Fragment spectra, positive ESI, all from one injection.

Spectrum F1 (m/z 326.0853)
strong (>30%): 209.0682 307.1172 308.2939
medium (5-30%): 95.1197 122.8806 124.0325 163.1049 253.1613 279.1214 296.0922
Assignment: Unknown. RT 3.9 min.

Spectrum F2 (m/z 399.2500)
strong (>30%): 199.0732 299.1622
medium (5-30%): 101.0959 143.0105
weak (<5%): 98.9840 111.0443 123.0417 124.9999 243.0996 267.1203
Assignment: [M+H]+ of Tri(butoxyethyl)phosphate (C18H39O7P); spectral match. CCCCOCCOP(=O)(OCCOCCCC)OCCOCCCC. RT 4.9 min.
Annotated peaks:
  299.1622 C12H28O6P+ from *OP(=O)(OCCOCCCC)OCCOCCCC
  243.0996 C8H20O6P+
  199.0732 C6H16O5P+
  143.0105 C2H8O5P+
  124.9999 C2H6O4P+
  101.0959 C6H13O+ from *CCOCCCC
  98.9840 H4O4P+

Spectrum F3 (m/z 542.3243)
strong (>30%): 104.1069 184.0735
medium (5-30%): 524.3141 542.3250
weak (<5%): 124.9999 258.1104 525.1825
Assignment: LPC 20:5, C28H48NO7P, [M+H]+; lysophosphatidylcholine by its class-specific fragments. RT 6.0 min.
Annotated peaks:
  542.3250 C28H49NO7P+ precursor
  524.3141 C28H47NO6P+ (loss of H2O)
  184.0735 C5H15NO4P+
  104.1069 C5H14NO+

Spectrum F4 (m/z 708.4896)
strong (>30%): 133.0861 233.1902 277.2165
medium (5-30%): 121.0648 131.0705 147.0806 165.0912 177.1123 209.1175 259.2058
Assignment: Likely formula C36H66O12 ([M+NH4]+, ion C36H70NO12+). RT 5.6 min.
Annotated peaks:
  277.2165 C18H29O2+
  259.2058 C18H27O+
  233.1902 C16H25O+
  209.1175 C12H17O3+
  177.1123 C8H17O4+
  165.0912 C10H13O2+
  147.0806 C10H11O+
  133.0861 C6H13O3+
  131.0705 C6H11O3+
  121.0648 C8H9O+
Candidates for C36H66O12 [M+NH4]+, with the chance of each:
  0.44 Octoxynol-11, CC(C)(C)CC(C)(C)c1ccc(OCCOCCOCCOCCOCCOCCOCCOCCOCCOCCOCCO)cc1
  0.20 CCCCCCCCc1ccc(OCCOCCOCCOCCOCCOCCOCCOCCOCCOCCOCCO)cc1
  0.36 none of these

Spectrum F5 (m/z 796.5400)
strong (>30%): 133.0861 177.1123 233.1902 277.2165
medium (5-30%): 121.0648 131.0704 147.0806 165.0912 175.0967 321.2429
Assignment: Likely formula C40H74O14 ([M+NH4]+, ion C40H78NO14+). RT 5.4 min.
Annotated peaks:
  321.2429 C20H33O3+
  277.2165 C18H29O2+
  233.1902 C16H25O+
  177.1123 C8H17O4+
  175.0967 C8H15O4+
  165.0912 C10H13O2+
  147.0806 C10H11O+
  133.0861 C6H13O3+
  131.0704 C6H11O3+
  121.0648 C8H9O+
Candidates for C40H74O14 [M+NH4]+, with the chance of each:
  0.46 Triton X-100.13, CC(C)(C)CC(C)(C)c1ccc(OCCOCCOCCOCCOCCOCCOCCOCCOCCOCCOCCOCCOCCO)cc1
  0.13 CCCCCCCCc1ccc(OCCOCCOCCOCCOCCOCCOCCOCCOCCOCCOCCOCCOCCO)cc1
  0.41 none of these

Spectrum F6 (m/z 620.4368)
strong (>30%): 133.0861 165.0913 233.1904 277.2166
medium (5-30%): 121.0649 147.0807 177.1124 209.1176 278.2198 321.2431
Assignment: Likely formula C32H58O10 ([M+NH4]+, ion C32H62NO10+). Class: Benzene and substituted derivatives. RT 5.7 min.
Annotated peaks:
  321.2431 C20H33O3+
  277.2166 C18H29O2+
  233.1904 C16H25O+
  209.1176 C12H17O3+
  177.1124 C8H17O4+
  165.0913 C10H13O2+
  147.0807 C10H11O+
  133.0861 C6H13O3+
  121.0649 C8H9O+
Candidates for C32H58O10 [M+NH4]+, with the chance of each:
  0.44 Igepal CA, CC(C)(C)CC(C)(C)c1ccc(OCCOCCOCCOCCOCCOCCOCCOCCOCCO)cc1
  0.14 CCCCCCCCc1ccc(OCCOCCOCCOCCOCCOCCOCCOCCOCCO)cc1
  0.42 none of these

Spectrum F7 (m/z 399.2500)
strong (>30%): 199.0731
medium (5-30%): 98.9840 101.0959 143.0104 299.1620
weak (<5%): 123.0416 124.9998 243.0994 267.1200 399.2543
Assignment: Level 3: C18H39O7P | [M+H]+ | Tri(butoxyethyl)phosphate or isomer | CCCCOCCOP(=O)(OCCOCCCC)OCCOCCCC. RT 4.1 min.
Annotated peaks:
  399.2543 C18H40O7P+ precursor
  299.1620 C12H28O6P+
  243.0994 C8H20O6P+
  199.0731 C6H16O5P+
  143.0104 C2H8O5P+
  124.9998 C2H6O4P+
  101.0959 C6H13O+
  98.9840 H4O4P+

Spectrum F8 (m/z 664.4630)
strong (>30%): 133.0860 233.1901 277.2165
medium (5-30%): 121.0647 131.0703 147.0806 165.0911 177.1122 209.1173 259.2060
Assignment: Likely formula C34H62O11 ([M+NH4]+, ion C34H66NO11+). RT 5.8 min.
Annotated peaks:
  277.2165 C18H29O2+
  259.2060 C18H27O+
  233.1901 C16H25O+
  209.1173 C12H17O3+
  177.1122 C8H17O4+
  165.0911 C10H13O2+
  147.0806 C10H11O+
  133.0860 C6H13O3+
  131.0703 C6H11O3+
  121.0647 C8H9O+
Candidates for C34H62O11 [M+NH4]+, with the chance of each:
  0.47 Oxtoxynol-10, CC(C)(C)CC(C)(C)c1ccc(OCCOCCOCCOCCOCCOCCOCCOCCOCCOCCO)cc1
  0.09 CCCCCCCCc1ccc(OCCOCCOCCOCCOCCOCCOCCOCCOCCOCCO)cc1
  0.03 CCCCCC(C)(C)c1ccc(OCCOCCOCCOCCOCCOCCOCCOCCOCCOCCO)cc1
  0.41 none of these

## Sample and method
Species: Homo sapiens
Instrument: LTQ Velos ETD
Study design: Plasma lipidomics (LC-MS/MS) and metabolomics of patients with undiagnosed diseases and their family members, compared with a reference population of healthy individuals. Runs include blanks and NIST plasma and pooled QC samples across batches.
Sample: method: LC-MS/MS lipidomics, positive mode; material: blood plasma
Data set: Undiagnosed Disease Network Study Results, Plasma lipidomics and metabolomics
